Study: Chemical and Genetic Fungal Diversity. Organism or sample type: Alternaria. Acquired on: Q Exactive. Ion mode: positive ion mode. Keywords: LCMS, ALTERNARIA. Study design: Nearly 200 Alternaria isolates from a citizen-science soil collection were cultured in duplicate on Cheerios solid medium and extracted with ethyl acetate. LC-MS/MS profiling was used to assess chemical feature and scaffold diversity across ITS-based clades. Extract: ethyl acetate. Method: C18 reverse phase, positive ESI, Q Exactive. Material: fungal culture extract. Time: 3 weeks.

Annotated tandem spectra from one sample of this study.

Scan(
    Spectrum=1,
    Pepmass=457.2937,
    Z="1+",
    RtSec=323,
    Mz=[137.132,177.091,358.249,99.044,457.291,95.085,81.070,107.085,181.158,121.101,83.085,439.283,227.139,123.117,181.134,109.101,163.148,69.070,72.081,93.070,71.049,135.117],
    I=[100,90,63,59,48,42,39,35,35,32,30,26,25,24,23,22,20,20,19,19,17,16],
    assignment=["C10H17+","C11H13O2+","C23H34O3+•","C5H7O2+","precursor","C7H11+","C6H9+","C8H11+","C12H21O+","C9H13+","C6H11+","C28H39O4+","","C9H15+","","C8H13+","C12H19+","C5H9+","","C7H9+","C4H7O+","C10H15+"]
)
The ion is C28H41O5+.

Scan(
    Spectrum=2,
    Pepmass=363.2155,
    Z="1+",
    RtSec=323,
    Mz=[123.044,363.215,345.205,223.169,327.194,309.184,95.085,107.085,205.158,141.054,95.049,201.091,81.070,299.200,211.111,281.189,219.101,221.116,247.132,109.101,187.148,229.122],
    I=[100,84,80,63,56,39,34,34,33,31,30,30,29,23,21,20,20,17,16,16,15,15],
    assignment=["C7H7O2+","precursor","C21H29O4+","C14H23O2+","C21H27O3+","C21H25O2+","C7H11+","C8H11+","C14H21O+","C7H9O3+","C6H7O+","C13H13O2+","C6H9+","C20H27O2+","","C20H25O+","C13H15O3+","C13H17O3+","C15H19O3+","C8H13+","C14H19+","C15H17O2+"]
)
The ion is C21H31O5+.

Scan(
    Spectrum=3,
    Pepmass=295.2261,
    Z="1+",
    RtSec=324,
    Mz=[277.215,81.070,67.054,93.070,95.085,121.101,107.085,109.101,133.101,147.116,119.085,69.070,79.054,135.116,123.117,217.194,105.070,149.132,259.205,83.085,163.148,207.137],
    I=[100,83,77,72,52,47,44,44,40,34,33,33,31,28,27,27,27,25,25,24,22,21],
    assignment=["C18H29O2+","C6H9+","C5H7+","C7H9+","C7H11+","C9H13+","C8H11+","C8H13+","C10H13+","C11H15+","C9H11+","C5H9+","C6H7+","C10H15+","C9H15+","C16H25+","C8H9+","C11H17+","C18H27O+","C6H11+","C12H19+","C13H19O2+"]
)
The ion is C18H31O3+.

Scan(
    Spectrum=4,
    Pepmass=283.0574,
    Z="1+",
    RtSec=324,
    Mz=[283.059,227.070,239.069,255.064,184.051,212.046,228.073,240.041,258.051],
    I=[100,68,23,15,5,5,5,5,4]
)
Not annotated.

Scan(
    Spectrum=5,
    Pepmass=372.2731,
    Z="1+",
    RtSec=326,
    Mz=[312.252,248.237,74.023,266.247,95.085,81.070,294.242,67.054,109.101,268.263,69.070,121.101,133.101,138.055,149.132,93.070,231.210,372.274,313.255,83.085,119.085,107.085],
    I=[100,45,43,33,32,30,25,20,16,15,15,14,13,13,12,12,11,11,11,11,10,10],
    assignment=["C18H34NO3+","C17H30N+","C2H4NO2+","C17H32NO+","C7H11+","C6H9+","C18H32NO2+","C5H7+","C8H13+","C17H34NO+","C5H9+","C9H13+","C10H13+","C7H8NO2+","C11H17+","C7H9+","C17H27+","precursor","","C6H11+","C9H11+","C8H11+"]
)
The ion is C20H38NO5+. Likely class: Carboxylic acids and derivatives.

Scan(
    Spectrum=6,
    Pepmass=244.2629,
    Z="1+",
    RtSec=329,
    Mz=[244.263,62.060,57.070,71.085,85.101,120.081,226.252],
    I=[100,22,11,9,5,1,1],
    assignment=["precursor","C2H8NO+","C4H9+","C5H11+","C6H13+","",""]
)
Likely formula C15H33NO ([M+H]+, ion C15H34NO+).
Possible structures for C15H33NO [M+H]+ (probability): 2-(tridecan-2-ylamino)ethanol, CCCCCCCCCCCC(C)NCCO 0.16; not listed 0.84

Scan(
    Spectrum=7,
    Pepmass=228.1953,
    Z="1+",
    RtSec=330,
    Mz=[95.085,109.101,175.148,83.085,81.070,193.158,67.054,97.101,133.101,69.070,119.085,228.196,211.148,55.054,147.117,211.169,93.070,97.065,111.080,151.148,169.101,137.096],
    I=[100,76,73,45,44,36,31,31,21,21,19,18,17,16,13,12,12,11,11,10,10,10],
    assignment=["C7H11+","C8H13+","C13H19+","C6H11+","C6H9+","C13H21O+","C5H7+","C7H13+","C10H13+","C5H9+","C9H11+","precursor","","C4H7+","C11H15+","C13H23O2+","C7H9+","C6H9O+","C7H11O+","C11H19+","",""]
)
The ion is C13H26NO2+. Likely class: Fatty Acyls.

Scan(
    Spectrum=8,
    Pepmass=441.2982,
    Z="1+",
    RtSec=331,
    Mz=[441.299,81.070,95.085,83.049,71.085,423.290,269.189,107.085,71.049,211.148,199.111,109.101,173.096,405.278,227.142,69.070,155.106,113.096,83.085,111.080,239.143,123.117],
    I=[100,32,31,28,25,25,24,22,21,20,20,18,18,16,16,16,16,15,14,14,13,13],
    assignment=["precursor","C6H9+","C7H11+","C5H7O+","C5H11+","","C19H25O+","C8H11+","C4H7O+","C16H19+","C14H15O+","C8H13+","C12H13O+","C28H37O2+","C16H19O+","C5H9+","C9H15O2+","C7H13O+","C6H11+","C7H11O+","C17H19O+","C9H15+"]
)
The ion is C28H41O4+.

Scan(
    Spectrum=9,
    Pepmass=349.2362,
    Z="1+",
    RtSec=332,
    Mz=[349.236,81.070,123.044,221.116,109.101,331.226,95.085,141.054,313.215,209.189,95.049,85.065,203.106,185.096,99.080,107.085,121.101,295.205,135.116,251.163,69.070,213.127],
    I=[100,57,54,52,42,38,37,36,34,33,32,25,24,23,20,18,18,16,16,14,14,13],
    assignment=["precursor","C6H9+","C7H7O2+","C13H17O3+","C8H13+","C21H31O3+","C7H11+","C7H9O3+","C21H29O2+","C14H25O+","C6H7O+","C5H9O+","C13H15O2+","C13H13O+","C6H11O+","C8H11+","C9H13+","C21H27O+","C10H15+","C15H23O3+","C5H9+",""]
)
Likely formula C21H32O4 ([M+H]+, ion C21H33O4+). Likely class: Prenol lipids.

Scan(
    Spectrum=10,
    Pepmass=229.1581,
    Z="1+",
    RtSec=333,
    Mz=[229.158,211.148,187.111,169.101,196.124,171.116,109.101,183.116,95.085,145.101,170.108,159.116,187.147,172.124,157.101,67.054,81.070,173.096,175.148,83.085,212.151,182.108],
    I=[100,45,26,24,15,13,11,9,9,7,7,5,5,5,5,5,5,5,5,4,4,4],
    assignment=["precursor","C16H19+","C13H15O+","C13H13+","C15H16+•","C13H15+","C8H13+","C14H15+","C7H11+","C11H13+","C13H14+•","C12H15+","C14H19+","C13H16+•","C12H13+","C5H7+","C6H9+","C12H13O+","C13H19+","C6H11+","",""]
)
The ion is C16H21O+.

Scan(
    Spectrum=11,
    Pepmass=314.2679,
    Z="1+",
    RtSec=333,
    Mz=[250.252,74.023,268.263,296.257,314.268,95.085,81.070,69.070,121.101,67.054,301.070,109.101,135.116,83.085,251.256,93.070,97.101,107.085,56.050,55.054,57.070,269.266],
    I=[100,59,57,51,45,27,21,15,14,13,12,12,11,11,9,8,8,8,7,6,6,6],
    assignment=["C17H32N+","C2H4NO2+","C17H34NO+","C18H34NO2+","precursor","C7H11+","C6H9+","C5H9+","C9H13+","C5H7+","","C8H13+","C10H15+","C6H11+","","C7H9+","C7H13+","C8H11+","C3H6N+","C4H7+","C4H9+",""]
)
The ion is C18H36NO3+.

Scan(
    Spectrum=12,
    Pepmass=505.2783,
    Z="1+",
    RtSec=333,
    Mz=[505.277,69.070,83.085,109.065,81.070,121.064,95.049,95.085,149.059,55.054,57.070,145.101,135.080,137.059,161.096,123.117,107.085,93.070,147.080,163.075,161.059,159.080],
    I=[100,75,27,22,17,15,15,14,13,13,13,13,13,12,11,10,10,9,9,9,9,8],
    assignment=["precursor","C5H9+","C6H11+","C7H9O+","C6H9+","C8H9O+","C6H7O+","C7H11+","C9H9O2+","C4H7+","C4H9+","C11H13+","C9H11O+","C8H9O2+","C11H13O+","C9H15+","C8H11+","C7H9+","C10H11O+","C10H11O2+","C10H9O2+","C11H11O+"]
)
Best ion formula, uncertain: C28H41O8+.

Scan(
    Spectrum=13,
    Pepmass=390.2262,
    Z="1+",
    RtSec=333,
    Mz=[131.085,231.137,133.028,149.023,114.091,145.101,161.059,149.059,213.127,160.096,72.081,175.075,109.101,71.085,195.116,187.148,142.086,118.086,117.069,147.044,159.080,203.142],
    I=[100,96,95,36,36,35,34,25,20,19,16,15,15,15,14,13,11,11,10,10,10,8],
    assignment=["C10H11+","C15H19O2+","C8H5O2+","C8H5O3+","C6H12NO+","C11H13+","C10H9O2+","C9H9O2+","C15H17O+","C7H14NO3+","C4H10N+","C11H11O2+","C8H13+","C5H11+","C15H15+","C14H19+","C7H12NO2+","C5H12NO2+","C9H9+","C9H7O2+","C11H11O+","C14H19O+"]
)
The ion is C22H32NO5+.

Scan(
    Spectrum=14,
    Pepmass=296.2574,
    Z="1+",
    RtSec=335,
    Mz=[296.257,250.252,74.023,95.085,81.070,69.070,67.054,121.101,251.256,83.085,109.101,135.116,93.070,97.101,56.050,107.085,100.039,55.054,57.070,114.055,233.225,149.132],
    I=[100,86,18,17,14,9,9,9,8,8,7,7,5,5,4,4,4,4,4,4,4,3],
    assignment=["precursor","C17H32N+","C2H4NO2+","C7H11+","C6H9+","C5H9+","C5H7+","C9H13+","","C6H11+","C8H13+","C10H15+","C7H9+","C7H13+","C3H6N+","C8H11+","C4H6NO2+","C4H7+","C4H9+","C5H8NO2+","C17H29+",""]
)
The ion is C18H34NO2+. Co-elutes with 11, which gives this ion as a fragment: possibly formed in the source.

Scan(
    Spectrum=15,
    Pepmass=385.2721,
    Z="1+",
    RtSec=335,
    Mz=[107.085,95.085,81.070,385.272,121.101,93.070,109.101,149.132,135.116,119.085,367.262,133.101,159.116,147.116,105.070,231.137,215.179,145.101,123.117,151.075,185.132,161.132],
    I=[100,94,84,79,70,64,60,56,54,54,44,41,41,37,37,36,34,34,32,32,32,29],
    assignment=["C8H11+","C7H11+","C6H9+","precursor","C9H13+","C7H9+","C8H13+","C11H17+","C10H15+","C9H11+","C25H35O2+","C10H13+","C12H15+","C11H15+","C8H9+","C15H19O2+","C16H23+","C11H13+","C9H15+","C9H11O2+","C14H17+","C12H17+"]
)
The ion is C25H37O3+.

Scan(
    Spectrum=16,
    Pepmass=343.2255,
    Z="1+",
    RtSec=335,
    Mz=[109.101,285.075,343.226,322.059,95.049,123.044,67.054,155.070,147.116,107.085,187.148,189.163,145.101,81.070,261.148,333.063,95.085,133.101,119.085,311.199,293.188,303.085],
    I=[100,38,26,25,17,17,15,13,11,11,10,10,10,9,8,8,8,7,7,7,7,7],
    assignment=["C8H13+","","precursor","","C6H7O+","C7H7O2+","C5H7+","C8H11O3+","C11H15+","C8H11+","C14H19+","C14H21+","C11H13+","C6H9+","C16H21O3+","","C7H11+","C10H13+","C9H11+","C21H27O2+","",""]
)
The ion is C22H31O3+.

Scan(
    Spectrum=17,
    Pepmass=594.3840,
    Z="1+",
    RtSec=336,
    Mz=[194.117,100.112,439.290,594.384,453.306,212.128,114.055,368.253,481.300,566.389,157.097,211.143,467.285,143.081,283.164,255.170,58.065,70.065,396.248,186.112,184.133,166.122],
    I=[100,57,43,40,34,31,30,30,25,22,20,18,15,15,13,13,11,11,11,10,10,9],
    assignment=["C11H16NO2+","C6H14N+","C22H39N4O5+","precursor","C23H41N4O5+","C11H18NO3+","C5H8NO2+","C19H34N3O4+","C24H41N4O6+","C29H52N5O6+","C7H13N2O2+","C11H19N2O2+","C23H39N4O6+","C6H11N2O2+","C14H23N2O4+","C13H23N2O3+","C3H8N+","C4H8N+","C20H34N3O5+","C9H16NO3+","C10H18NO2+","C10H16NO+"]
)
Likely formula C30H51N5O7 ([M+H]+, ion C30H52N5O7+).
Possible structures for C30H51N5O7 [M+H]+ (probability): Destruxin B, CCC(C)C1N=C(O)C2CCCN2C(=O)C(CC(C)C)OC(=O)CCN=C(O)C(C)N(C)C(=O)C(C(C)C)N(C)C1=O 0.10; Bursaphelocide-B, CCC(C)C1N=C(O)C2CCCN2C(=O)C(C(C)CC)OC(=O)CCN=C(O)C(C)N(C)C(=O)C(C(C)C)N(C)C1=O 0.05; not listed 0.85

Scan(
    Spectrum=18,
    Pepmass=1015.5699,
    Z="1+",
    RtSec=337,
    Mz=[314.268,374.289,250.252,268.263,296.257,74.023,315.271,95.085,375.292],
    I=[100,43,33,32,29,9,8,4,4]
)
Unassigned.

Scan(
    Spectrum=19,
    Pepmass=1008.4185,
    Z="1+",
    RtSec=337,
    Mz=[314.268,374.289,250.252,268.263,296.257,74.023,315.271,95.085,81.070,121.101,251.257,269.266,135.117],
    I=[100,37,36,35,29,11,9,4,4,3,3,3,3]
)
No confident match or formula.

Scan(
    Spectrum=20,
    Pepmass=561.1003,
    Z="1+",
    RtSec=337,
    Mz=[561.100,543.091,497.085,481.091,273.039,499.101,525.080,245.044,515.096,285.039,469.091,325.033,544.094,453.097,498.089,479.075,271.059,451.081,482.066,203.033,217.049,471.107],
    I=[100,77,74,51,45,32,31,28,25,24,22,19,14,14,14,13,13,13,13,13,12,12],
    assignment=["precursor","C29H19O11+","C28H17O9+","C28H17O8+","C14H9O6+","C28H19O9+","C29H17O10+","C13H9O5+","C28H19O10+","C15H9O6+","C27H17O8+","C17H9O7+","","C27H17O7+","","C28H15O8+","C15H11O5+","C27H15O7+","","C11H7O4+","C12H9O4+","C27H19O8+"]
)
Likely formula C29H20O12 ([M+H]+, ion C29H21O12+).
Possible structures for C29H20O12 [M+H]+ (probability): Alternarlactone B, COc1cc(O)c2c(c1)C1=CC(=O)C3(O)Oc4c(O)cc5oc(=O)c6c(O)cc(OC)cc6c5c4C3C1(C)OC2=O 0.13; Verrulactone E, COc1cc(O)c2c(c1)C1=CC(=O)C3(O)c4c(OC)cc(O)c5c(=O)oc6cc(O)c(O)c(c6c45)C3C1(C)OC2=O 0.10; not listed 0.77

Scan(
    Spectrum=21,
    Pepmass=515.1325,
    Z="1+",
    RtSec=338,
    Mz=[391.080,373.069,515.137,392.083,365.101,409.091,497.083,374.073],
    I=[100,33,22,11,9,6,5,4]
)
Not annotated.

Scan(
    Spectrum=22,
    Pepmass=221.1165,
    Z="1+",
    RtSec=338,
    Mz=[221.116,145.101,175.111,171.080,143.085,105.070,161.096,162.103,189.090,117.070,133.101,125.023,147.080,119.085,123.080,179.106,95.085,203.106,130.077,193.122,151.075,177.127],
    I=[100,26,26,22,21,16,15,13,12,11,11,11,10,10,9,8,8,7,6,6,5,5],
    assignment=["precursor","C11H13+","C12H15O+","C12H11O+","C11H11+","C8H9+","C11H13O+","C11H14O+•","C12H13O2+","C9H9+","C10H13+","C6H5O3+","C10H11O+","C9H11+","C8H11O+","C11H15O2+","C7H11+","C13H15O2+","C10H10+•","C12H17O2+","C9H11O2+","C12H17O+"]
)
Likely formula C13H16O3 ([M+H]+, ion C13H17O3+).

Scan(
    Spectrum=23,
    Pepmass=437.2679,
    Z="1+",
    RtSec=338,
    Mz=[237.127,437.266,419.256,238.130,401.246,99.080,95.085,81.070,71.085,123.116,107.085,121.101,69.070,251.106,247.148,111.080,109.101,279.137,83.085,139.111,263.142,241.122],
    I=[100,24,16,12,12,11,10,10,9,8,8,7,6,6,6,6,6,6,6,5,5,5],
    assignment=["C17H17O+","precursor","C28H35O3+","","C28H33O2+","C6H11O+","C7H11+","C6H9+","C5H11+","C9H15+","C8H11+","C9H13+","C5H9+","C17H15O2+","C19H19+","C7H11O+","C8H13+","C19H19O2+","C6H11+","C9H15O+","C19H19O+","C16H17O2+"]
)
Best ion formula, uncertain: C28H37O4+.

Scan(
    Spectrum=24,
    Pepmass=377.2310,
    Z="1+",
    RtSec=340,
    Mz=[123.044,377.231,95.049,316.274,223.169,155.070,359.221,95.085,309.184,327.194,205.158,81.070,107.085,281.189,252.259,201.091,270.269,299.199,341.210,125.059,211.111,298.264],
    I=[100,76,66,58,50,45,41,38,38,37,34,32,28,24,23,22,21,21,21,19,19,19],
    assignment=["C7H7O2+","precursor","C6H7O+","","C14H23O2+","C8H11O3+","C22H31O4+","C7H11+","C21H25O2+","C21H27O3+","C14H21O+","C6H9+","C8H11+","C20H25O+","","C13H13O2+","","C20H27O2+","C22H29O3+","C7H9O2+","",""]
)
The ion is C22H33O5+. Likely class: Prenol lipids.

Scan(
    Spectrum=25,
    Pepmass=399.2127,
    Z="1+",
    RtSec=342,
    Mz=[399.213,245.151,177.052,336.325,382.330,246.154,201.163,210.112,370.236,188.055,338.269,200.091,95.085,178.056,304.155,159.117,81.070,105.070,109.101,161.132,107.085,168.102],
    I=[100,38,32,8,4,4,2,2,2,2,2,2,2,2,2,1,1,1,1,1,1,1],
    assignment=["precursor","C14H22NaO2+","C8H10NaO3+","","","","C15H21+","","","","","","C7H11+","","","","","","","","",""]
)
Likely formula C22H32O5 ([M+Na]+, ion C22H32NaO5+).
